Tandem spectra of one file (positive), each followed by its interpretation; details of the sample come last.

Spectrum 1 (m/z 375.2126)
70.0655,"11" (C4H8N+)
72.0811,"6" (C4H10N+)
82.0652,"10" (C5H8N+)
84.0808,"100" (C5H10N+)
86.0965,"7" (C5H12N+)
98.0963,"19" (C6H12N+)
116.0708,"4"
128.0705,"69" (C6H10NO2+)
130.0862,"49" (C6H12NO2+)
130.1227,"3"
142.0862,"28" (C7H12NO2+)
147.1129,"4" (C6H15N2O2+)
186.0760,"4"
203.1025,"44" (C8H15N2O4+)
375.2126,"32" (precursor)
Annotation?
Formula only (level 4): C17H30N2O7, [M+H]+. It comes off at 39 s.

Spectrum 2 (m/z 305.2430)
67.0546,"3"
69.0701,"2"
70.0656,"2"
72.0809,"3"
81.0698,"10" (C6H9+)
84.0809,"67" (C5H10N+)
86.0962,"3"
100.0755,"8" (C5H10NO+)
116.0703,"2"
123.1166,"8" (C9H15+)
128.0699,"3" (C6H10NO2+)
130.0863,"53" (C6H12NO2+)
140.1430,"4" (C9H18N+)
141.1269,"10" (C9H17O+)
142.1586,"2"
146.0808,"4" (C6H12NO3+)
158.1541,"11" (C9H20NO+)
176.1643,"8" (C9H22NO2+)
185.1277,"3"
224.2013,"3" (C14H26NO+ loss of CH7NO3)
242.2127,"3"
260.2220,"3" (C14H30NO3+ loss of CH3NO)
269.2217,"4" (C15H29N2O2+ loss of 2 H2O)
287.2326,"12" (C15H31N2O3+ loss of H2O)
305.2428,"100" (precursor)
Which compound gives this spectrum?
C15H33N2O4+; most likely C15H32N2O4 as [M+H]+. No structure assigned. Confidence 0.88. It comes off at 69 s.

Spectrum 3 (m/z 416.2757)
70.0653,"13" (C4H8N+)
72.0811,"100" (C4H10N+)
84.0807,"22" (C5H10N+)
86.0964,"5" (C5H12N+)
102.0551,"12" (C4H8NO2+)
110.0710,"12" (C5H8N3+)
110.0963,"3"
116.0707,"6" (C5H10NO2+)
126.0551,"12" (C6H8NO2+)
143.0815,"7" (C6H11N2O2+)
197.1288,"4" (C10H17N2O2+)
214.1548,"6" (C10H20N3O2+)
255.0645,"5"
328.1748,"7" (C16H26NO6+ loss of C4H12N2)
330.1887,"6"
345.2025,"18" (C16H29N2O6+ loss of C4H9N)
375.0862,"4"
399.2495,"45" (C20H35N2O6+ loss of NH3)
416.2749,"53" (precursor)
What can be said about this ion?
Ion C20H38N3O6+; neutral C20H37N3O6, RDBE 4; structure open. It comes off at 123 s.

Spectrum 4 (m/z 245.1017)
61.0288,"3"
69.0338,"20" (C4H5O+)
79.0177,"5" (C5H3O+)
95.0491,"22" (C6H7O+)
97.0284,"100" (C5H5O2+)
107.0491,"4"
111.0440,"13" (C6H7O2+)
113.0597,"17" (C6H9O2+)
114.1262,"4"
115.0388,"6" (C5H7O3+)
137.0595,"6" (C8H9O2+)
163.0753,"4"
168.9103,"3"
209.0802,"6" (C11H13O4+ loss of 2 H2O)
245.1017,"7" (precursor)
Identity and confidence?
Composition C11H17O6+; not identified further. Confidence 0.99. It comes off at 12 s.

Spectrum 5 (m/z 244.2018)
70.0654,"11" (C4H8N+)
72.0446,"3"
72.0811,"4"
84.0809,"15" (C5H10N+)
86.0602,"3"
100.0757,"100" (C5H10NO+)
112.0503,"3"
114.0914,"18" (C6H12NO+)
116.0707,"4"
128.0707,"4" (C6H10NO2+)
128.1069,"13" (C7H14NO+)
130.0862,"4" (C6H12NO2+)
152.0707,"5"
198.1116,"7"
227.1752,"5" (C12H23N2O2+ loss of NH3)
244.2018,"69" (precursor)
Which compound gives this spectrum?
Composition C12H26N3O2+; not identified further. Confidence 0.99. It comes off at 23 s.

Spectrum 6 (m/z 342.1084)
70.0655,"10" (C4H8N+)
79.0672,"5"
84.0810,"25" (C5H10N+)
110.0712,"100" (C5H8N3+)
112.0863,"6" (C5H10N3+)
140.9633,"6"
156.0768,"56" (C6H10N3O2+)
187.0392,"23" (C11H7O3+)
294.0047,"5"
296.1032,"43" (C16H14N3O3+ loss of CH2O2)
296.1965,"21"
297.1957,"6"
308.7955,"6"
342.1080,"61" (precursor)
Which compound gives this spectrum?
Ion C17H16N3O5+; neutral C17H15N3O5, RDBE 12; structure open. It comes off at 91 s.

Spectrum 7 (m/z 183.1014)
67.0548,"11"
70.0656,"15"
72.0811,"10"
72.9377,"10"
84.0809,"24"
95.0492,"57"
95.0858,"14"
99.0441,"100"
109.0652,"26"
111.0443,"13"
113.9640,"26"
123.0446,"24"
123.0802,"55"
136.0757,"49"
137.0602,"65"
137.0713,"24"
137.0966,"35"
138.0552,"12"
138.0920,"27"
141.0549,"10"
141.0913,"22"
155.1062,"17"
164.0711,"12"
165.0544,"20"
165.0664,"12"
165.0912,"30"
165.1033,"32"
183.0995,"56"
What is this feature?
Unassigned. It comes off at 45 s.

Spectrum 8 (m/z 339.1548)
70.0654,"23" (C4H8N+)
72.0810,"6" (C4H10N+)
81.0335,"4" (C5H5O+)
84.0446,"3" (C4H6NO+)
84.0809,"64" (C5H10N+)
86.0963,"9" (C5H12N+)
98.0597,"4" (C5H8NO+)
98.0959,"5" (C6H12N+)
110.0712,"19"
116.0701,"5" (C5H10NO2+)
120.0442,"5" (C7H6NO+)
126.0551,"4" (C6H8NO2+)
126.0914,"7" (C7H12NO+)
128.0705,"5" (C6H10NO2+)
130.0861,"23" (C6H12NO2+)
136.0752,"5" (C8H10NO+)
156.0773,"6"
160.0753,"23" (C10H10NO+)
177.1024,"14" (C10H13N2O+)
179.0932,"6"
202.9303,"4"
207.1534,"4"
210.1485,"6" (C12H20NO2+)
294.1797,"5"
303.1331,"5" (C16H19N2O4+ loss of 2 H2O)
321.1433,"30" (C16H21N2O5+ loss of H2O)
336.7369,"4"
339.1549,"100" (precursor)
Identity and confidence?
C16H23N2O6+; most likely C16H22N2O6 as [M+H]+. No structure assigned. Confidence 0.80. It comes off at 37 s.

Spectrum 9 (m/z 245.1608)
70.0654,"58" (C4H8N+)
72.0811,"16" (C4H10N+)
84.0808,"100" (C5H10N+)
86.0601,"14" (C4H8NO+)
86.0965,"18" (C5H12N+)
100.0756,"90" (C5H10NO+)
101.0601,"8" (C5H9O2+)
102.0914,"15" (C5H12NO+)
112.0873,"9" (C5H10N3+)
114.0914,"18" (C6H12NO+)
115.0867,"16" (C5H11N2O+)
116.0705,"31" (C5H10NO2+)
126.0555,"10" (C6H8NO2+)
128.0708,"9" (C6H10NO2+)
128.1071,"25" (C7H14NO+)
129.1024,"8" (C6H13N2O+)
130.0862,"40" (C6H12NO2+)
132.0659,"8" (C5H10NO3+)
158.0932,"14" (C6H12N3O2+ loss of C4H9NO)
175.1188,"17" (C6H15N4O2+ loss of C4H6O)
175.1441,"10" (C8H19N2O2+ loss of C2H2N2O)
182.1179,"13"
185.1291,"9" (C9H17N2O2+ loss of CH4N2O)
186.1121,"23" (C9H16NO3+ loss of CH5N3)
200.0381,"9"
200.1282,"36"
228.1359,"10"
245.1598,"56" (precursor)
Best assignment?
C10H21N4O3+; most likely C10H20N4O3 as [M+H]+. No structure assigned. Confidence 0.84. It comes off at 28 s.

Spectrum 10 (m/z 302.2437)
70.0654,"28" (C4H8N+)
72.0810,"70" (C4H10N+)
84.0808,"47" (C5H10N+)
86.0601,"3"
86.0963,"10" (C5H12N+)
110.0713,"8" (C5H8N3+)
112.1121,"10" (C7H14N+)
116.0706,"12" (C5H10NO2+)
126.0912,"4"
128.0704,"14" (C6H10NO2+)
129.1020,"3"
130.0863,"14" (C6H12NO2+)
138.0551,"3"
138.0914,"3"
142.0863,"3"
157.0857,"4"
157.0972,"7" (C7H13N2O2+)
175.0964,"3"
185.0915,"4"
196.1329,"7"
214.1436,"100" (C11H20NO3+ loss of C4H12N2)
215.1417,"3"
228.1599,"4"
231.1701,"16" (C11H23N2O3+ loss of C4H9N)
243.1695,"4"
284.1489,"3"
285.2169,"47" (C15H29N2O3+ loss of NH3)
302.2432,"72" (precursor)
What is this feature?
C15H32N3O3+; most likely C15H31N3O3 as [M+H]+. No structure assigned. Confidence 0.95. It comes off at 32 s.
Structure candidates for C15H31N3O3 [M+H]+, most likely first: NCCCCNCCCNC(=O)CCCCCCC(=O)O (in silico), p=17% | NCCCNCCCCNC(=O)CCCCCCC(=O)O (in silico), p=3% | not listed, p=80%

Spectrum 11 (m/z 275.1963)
70.0654,"9" (C4H8N+)
72.0809,"4"
84.0808,"100" (C5H10N+)
86.0965,"14" (C5H12N+)
112.0756,"7" (C6H10NO+)
116.0703,"3"
126.0547,"6" (C6H8NO2+)
128.0702,"4"
129.1017,"3"
130.0862,"74" (C6H12NO2+)
138.0549,"15" (C7H8NO2+)
146.1174,"8" (C7H16NO2+)
158.1176,"5" (C8H16NO2+)
170.1537,"5" (C10H20NO+)
198.1480,"5" (C11H20NO2+ loss of C2H7NO2)
215.1753,"50" (C11H23N2O2+ loss of C2H4O2)
216.1779,"3"
230.1745,"5" (C12H24NO3+ loss of CH3NO)
275.1959,"59" (precursor)
What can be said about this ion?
C13H27N2O4+; most likely C13H26N2O4 as [M+H]+. No structure assigned. Confidence 0.88. It comes off at 29 s.

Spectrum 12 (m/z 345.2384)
70.0653,"9" (C4H8N+)
72.0809,"4" (C4H10N+)
84.0808,"100" (C5H10N+)
86.0964,"6" (C5H12N+)
130.0862,"88" (C6H12NO2+)
147.1124,"5" (C6H15N2O2+)
186.1239,"4"
198.1488,"11" (C11H20NO2+)
216.1596,"7" (C11H22NO3+)
282.2061,"17" (C16H28NO3+ loss of CH5NO2)
345.2384,"82" (precursor)
Identity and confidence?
C17H33N2O5+; most likely C17H32N2O5 as [M+H]+. No structure assigned. Confidence 0.82. It comes off at 124 s.
Structure candidates for C17H32N2O5 [M+H]+, most likely first: NCCCCC(NC(=O)CCCCCCCCCC(=O)O)C(=O)O (in silico), p=15% | not listed, p=85%

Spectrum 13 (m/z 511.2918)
70.0656,"7" (C4H8N+)
72.0815,"6" (C4H10N+)
84.0811,"26" (C5H10N+)
112.1120,"66" (C7H14N+)
129.1384,"48" (C7H17N2+)
339.9466,"6"
437.2076,"7" (C31H27F2+ loss of C3H10N2)
511.2927,"100" (precursor)
Identity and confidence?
Formula only (level 4): C34H36F2N2, [M+H]+. It comes off at 118 s.

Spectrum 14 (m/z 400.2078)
58.9704,"2"
70.0656,"6" (C4H8N+)
84.0812,"5" (C5H10N+)
95.0605,"4" (C5H7N2+)
98.0606,"4" (C5H8NO+)
110.0713,"45" (C5H8N3+)
131.8343,"3"
135.1168,"3" (C10H15+)
149.8562,"3"
156.0772,"20" (C6H10N3O2+)
167.0707,"7" (C9H11O3+)
276.1636,"3"
354.2014,"25" (C17H28N3O5+ loss of CH2O2)
356.2141,"3"
400.2066,"100" (precursor)
Best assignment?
Ion formula probably C18H30N3O7+. This ion alone may not settle the call. Confidence 0.75. It comes off at 114 s.

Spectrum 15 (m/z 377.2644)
50.9956,"3"
67.0551,"4" (C5H7+)
70.0653,"6" (C4H8N+)
72.0811,"4" (C4H10N+)
84.0809,"60" (C5H10N+)
86.0967,"4" (C5H12N+)
104.8673,"4"
130.0860,"48" (C6H12NO2+)
182.8128,"4"
195.1379,"6" (C12H19O2+)
212.1650,"6" (C12H22NO2+)
248.1852,"7" (C12H26NO4+)
254.2846,"4"
296.2218,"5" (C17H30NO3+ loss of CH7NO3)
359.2529,"19" (C18H35N2O5+ loss of H2O)
377.2648,"100" (precursor)
Annotation?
Formula only (level 4): C18H36N2O6, [M+H]+. It comes off at 114 s.

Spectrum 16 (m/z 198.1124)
60.0812,"5" (C3H10N+)
70.0655,"11" (C4H8N+)
70.9832,"5"
74.0967,"7" (C4H12N+)
84.0808,"34" (C5H10N+)
95.0492,"24" (C6H7O+)
98.0605,"7" (C5H8NO+)
103.9166,"5"
116.9843,"5"
124.0757,"69" (C7H10NO+ loss of C3H6O2)
130.0869,"7" (C6H12NO2+ loss of C4H4O)
134.0963,"100" (C9H12N+ loss of CH2O2 + H2O)
135.0999,"10"
152.1072,"10" (C9H14NO+ loss of CH2O2)
166.0867,"9" (C9H12NO2+ loss of CH4O)
174.9858,"10"
198.1123,"88" (precursor)
Identity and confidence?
C10H16NO3+; most likely C10H15NO3 as [M+H]+. No structure assigned. Confidence 0.71. It comes off at 95 s.

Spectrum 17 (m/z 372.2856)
70.0654,"12" (C4H8N+)
72.0810,"42" (C4H10N+)
84.0810,"36" (C5H10N+)
86.0966,"5" (C5H12N+)
112.0752,"3"
112.1119,"5" (C7H14N+)
116.0705,"4" (C5H10NO2+)
126.0221,"8"
126.0914,"4" (C7H12NO+)
130.0860,"9" (C6H12NO2+)
242.1749,"10" (C13H24NO3+)
243.0770,"5"
266.1749,"4"
284.1849,"100" (C15H26NO4+ loss of C4H12N2)
285.1883,"4"
301.2121,"19" (C15H29N2O4+ loss of C4H9N)
355.2589,"37" (C19H35N2O4+ loss of NH3)
372.2852,"49" (precursor)
What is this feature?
Formula only (level 4): C19H37N3O4, [M+H]+. It comes off at 130 s.

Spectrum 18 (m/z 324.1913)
58.0657,"7" (C3H8N+)
60.0560,"62"
70.0654,"22" (C4H8N+)
72.0810,"14" (C4H10N+)
84.0445,"7" (C4H6NO+)
84.0809,"100" (C5H10N+)
86.0966,"10" (C5H12N+)
100.0756,"8" (C5H10NO+)
102.0913,"63" (C5H12NO+)
103.0946,"8"
110.0712,"20" (C5H8N3+)
116.0707,"14" (C5H10NO2+)
123.0552,"4"
127.0866,"30" (C6H11N2O+)
128.0704,"7" (C6H10NO2+)
130.0861,"42" (C6H12NO2+)
136.0618,"4"
154.0863,"3"
156.0771,"10" (C6H10N3O2+)
194.1172,"26" (C11H16NO2+)
195.1113,"16"
196.1332,"7" (C11H18NO2+)
264.1333,"9" (C13H18N3O3+ loss of C3H8O)
277.1171,"4"
279.1358,"4"
279.1714,"13" (C15H23N2O3+ loss of CH3NO)
307.1299,"8"
324.1924,"83" (precursor)
What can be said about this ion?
Ion formula probably C16H26N3O4+. Confidence 0.78. It comes off at 30 s.

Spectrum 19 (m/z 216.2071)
58.0656,"5" (C3H8N+)
70.0654,"11" (C4H8N+)
72.0811,"78" (C4H10N+)
74.0603,"5" (C3H8NO+)
84.0444,"4" (C4H6NO+)
84.0809,"16" (C5H10N+)
86.0600,"5" (C4H8NO+)
100.0757,"8" (C5H10NO+)
112.1120,"9" (C7H14N+)
114.0913,"5" (C6H12NO+)
116.0705,"12"
128.0704,"3"
128.1069,"100" (C7H14NO+ loss of C4H12N2)
130.0863,"4"
142.1226,"17" (C8H16NO+ loss of C3H10N2)
145.1335,"12" (C7H17N2O+ loss of C4H9N)
156.1019,"6"
158.0811,"6"
170.0295,"7"
170.0809,"4"
170.1176,"4"
188.0401,"4"
198.0753,"3"
198.1118,"8"
199.1804,"43" (C11H23N2O+ loss of NH3)
216.2071,"54" (precursor)
Annotation?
C11H26N3O+; most likely C11H25N3O as [M+H]+. No structure assigned. Confidence 0.97. It comes off at 20 s.

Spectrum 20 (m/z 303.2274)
81.0404,"3"
84.0809,"100" (C5H10N+)
85.0842,"3"
130.0862,"71" (C6H12NO2+)
156.1387,"4" (C9H18NO+)
174.1492,"7" (C9H20NO2+)
233.8559,"3"
240.1962,"6" (C14H26NO2+ loss of CH5NO2)
258.2059,"16" (C14H28NO3+ loss of CH3NO)
260.8945,"3"
269.7597,"3"
303.2267,"100" (precursor)
What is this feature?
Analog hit: Lys-C8:0 | CCCCCCCC(=O)NC(CCCCN)C(=O)O | [M+H]+ | delta +30.0106 | +CH2O. Likely C15H30N2O4, observed as [M+H]+. The formula is firmer than the structure. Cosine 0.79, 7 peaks. It comes off at 89 s.

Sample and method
Organism or sample type: Mus musculus
Acquired on: Q Exactive
Study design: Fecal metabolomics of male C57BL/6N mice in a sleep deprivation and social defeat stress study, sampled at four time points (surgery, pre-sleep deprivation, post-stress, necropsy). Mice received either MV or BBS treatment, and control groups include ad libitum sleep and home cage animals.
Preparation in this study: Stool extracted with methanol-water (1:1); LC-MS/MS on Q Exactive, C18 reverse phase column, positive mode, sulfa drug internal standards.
Run details: sleep: ad libitum; time: post stress; material: stool; latitude and longitude as deposited: 42.06 N, 87.67 W; treatment: MV; method: C18 reverse phase, positive mode, Q Exactive; extract: methanol-water (1:1); strain: C57BL/6N
Dataset: ONR Primary - Stool
Tags: sleep, GNPS, ONR, Stool, Metabolomics
